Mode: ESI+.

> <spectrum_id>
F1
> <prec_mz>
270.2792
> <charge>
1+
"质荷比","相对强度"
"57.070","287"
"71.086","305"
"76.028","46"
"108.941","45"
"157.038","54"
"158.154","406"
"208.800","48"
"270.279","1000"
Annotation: C17H36NO+; most likely C17H35NO as [M+H]+. No structure assigned. Eluted at 7.8 min.
Ranked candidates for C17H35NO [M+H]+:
- N,N-bis(2-ethylhexyl)formamide, CCCCC(CC)CN(C=O)CC(CC)CCCC: 0.28
- N,N-dioctylformamide, CCCCCCCCN(C=O)CCCCCCCC: 0.06
- N-octylnonanamide, CCCCCCCCNC(=O)CCCCCCCC: 0.04
- none of these: 0.62
Assigned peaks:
- 57.070 C4H9+
- 71.086 C5H11+ (C12H25NO lost)
- 158.154 C9H20NO+ (C8H16 lost)
- 270.279 C17H36NO+ precursor

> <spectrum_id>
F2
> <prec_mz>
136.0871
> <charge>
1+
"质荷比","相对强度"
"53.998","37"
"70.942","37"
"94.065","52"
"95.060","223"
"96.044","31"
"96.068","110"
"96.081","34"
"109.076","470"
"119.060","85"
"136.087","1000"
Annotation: Composition C7H10N3+; not identified further. Eluted at 8.4 min.
Assigned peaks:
- 94.065 C6H8N+ (CH2N2 lost)
- 95.060 C5H7N2+ (C2H3N lost)
- 96.081 C6H10N+ (CN2 lost)
- 109.076 C6H9N2+ (HCN lost)
- 119.060 C7H7N2+ (NH3 lost)
- 136.087 C7H10N3+ precursor

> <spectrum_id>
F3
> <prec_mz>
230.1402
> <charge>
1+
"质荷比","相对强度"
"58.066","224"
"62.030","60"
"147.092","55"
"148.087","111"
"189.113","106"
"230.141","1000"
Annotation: Composition C12H16N5+; not identified further. Eluted at 8.7 min.
Assigned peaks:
- 58.066 C3H8N+ (C9H8N4 lost)
- 147.092 C9H11N2+ (C3H5N3 lost)
- 148.087 C8H10N3+ (C4H6N2 lost)
- 189.113 C10H13N4+ (C2H3N lost)
- 230.141 C12H16N5+ precursor

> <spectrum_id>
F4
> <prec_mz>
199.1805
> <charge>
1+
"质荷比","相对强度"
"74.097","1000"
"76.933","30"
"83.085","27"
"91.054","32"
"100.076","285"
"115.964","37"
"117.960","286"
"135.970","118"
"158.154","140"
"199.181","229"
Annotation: C11H23N2O+; most likely C11H22N2O as [M+H]+. No structure assigned. Class: Organic carbonic acids and derivatives. Eluted at 9.1 min.
Ranked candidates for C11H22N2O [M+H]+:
- 3-cyclohexyl-1,1-diethylurea, CCN(CC)C(=O)NC1CCCCC1: 0.35
- none of these: 0.65
Assigned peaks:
- 74.097 C4H12N+ (C7H11NO lost)
- 100.076 C5H10NO+ (C6H13N lost)
- 158.154 C9H20NO+ (C2H3N lost)
- 199.181 C11H23N2O+ precursor

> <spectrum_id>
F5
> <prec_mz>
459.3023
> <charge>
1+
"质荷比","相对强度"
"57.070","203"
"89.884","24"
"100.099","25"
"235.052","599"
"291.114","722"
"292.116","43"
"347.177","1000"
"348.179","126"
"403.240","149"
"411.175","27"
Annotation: C28H44O3P+; most likely C28H43O3P as [M+H]+. No structure assigned. Eluted at 9.1 min.
Ranked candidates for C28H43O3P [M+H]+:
- bis(2,4-ditert-butylphenyl) hydrogen phosphite, CC(C)(C)c1ccc(OP(O)Oc2ccc(C(C)(C)C)cc2C(C)(C)C)c(C(C)(C)C)c1: 0.49
- bis(3,5-ditert-butylphenyl) hydrogen phosphite, CC(C)(C)c1cc(OP(O)Oc2cc(C(C)(C)C)cc(C(C)(C)C)c2)cc(C(C)(C)C)c1: 0.03
- bis(3,4-ditert-butylphenyl) hydrogen phosphite, CC(C)(C)c1ccc(OP(O)Oc2ccc(C(C)(C)C)c(C(C)(C)C)c2)cc1C(C)(C)C: 0.03
- none of these: 0.45
Assigned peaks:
- 57.070 C4H9+
- 235.052 C12H12O3P+
- 291.114 C16H20O3P+ (C12H24 lost)
- 347.177 C20H28O3P+ (C8H16 lost)
- 403.240 C24H36O3P+ (C4H8 lost)

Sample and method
Instrument: Q Exactive
Preparation in this study: Sigma standard mixtures with sulfadimethoxine as internal standard; C18 reversed-phase UHPLC on Thermo Q Exactive, LC-MS/MS, 5 µL injection.
Material: Sigma chemical standard mixture
Run type: standard
Method: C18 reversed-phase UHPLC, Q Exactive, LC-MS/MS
Title: ONR - Primary - Standards
MassIVE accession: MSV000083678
